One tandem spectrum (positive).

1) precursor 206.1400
(56.0498, 0.223)(C3H6N+ loss of C7H10N4) (59.0607, 0.126)(C2H7N2+ loss of C8H9N3) (68.0495, 0.169)(C4H6N+ loss of C6H10N4) (70.0652, 0.150)(C4H8N+ loss of C6H8N4) (81.0447, 0.188)(C4H5N2+ loss of C6H11N3) (83.0603, 0.175)(C4H7N2+ loss of C6H9N3) (95.0604, 0.257)(C5H7N2+ loss of C5H9N3) (97.0759, 0.204)(C5H9N2+ loss of C5H7N3) (98.0713, 0.195)(C4H8N3+ loss of C6H8N2) (107.0605, 0.129)(C6H7N2+ loss of C4H9N3) (109.0760, 0.181)(C6H9N2+ loss of C4H7N3) (110.0712, 0.188)(C5H8N3+ loss of C5H8N2) (112.0869, 0.339)(C5H10N3+ loss of C5H6N2) (121.0646, 0.146) (122.0712, 0.299)(C6H8N3+ loss of C4H8N2) (123.0917, 0.209)(C7H11N2+ loss of C3H5N3) (124.0870, 0.307)(C6H10N3+ loss of C4H6N2) (136.0869, 0.147)(C7H10N3+ loss of C3H6N2) (138.1026, 0.122)(C7H12N3+ loss of C3H4N2) (146.0602, 0.277) (148.0867, 0.304)(C8H10N3+ loss of C2H6N2) (149.0818, 0.118)(C7H9N4+ loss of C3H7N) (163.0975, 0.314)(C8H11N4+ loss of C2H5N) (164.0932, 0.478)(C7H10N5+ loss of C3H6) (164.1171, 0.122) (165.1133, 0.355)(C8H13N4+ loss of C2H3N) (189.1135, 0.349)(C10H13N4+ loss of NH3) (206.1400, 1.000)(precursor)
-> Ion formula probably C10H16N5+. Estimated probability 0.75. tR 305 s.

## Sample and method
Sample origin: Mus musculus
Instrument: Q Exactive
Study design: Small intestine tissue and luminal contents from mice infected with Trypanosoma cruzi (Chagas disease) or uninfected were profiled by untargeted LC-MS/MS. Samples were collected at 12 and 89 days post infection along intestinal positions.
Sample metadata: treatment: Trypanosoma cruzi infection; method: C8 reverse phase, positive mode, Q Exactive ddMS2; time: 12 days post infection; material: small intestine contents
Dataset: Mice GIMap Small-Intestine Positive
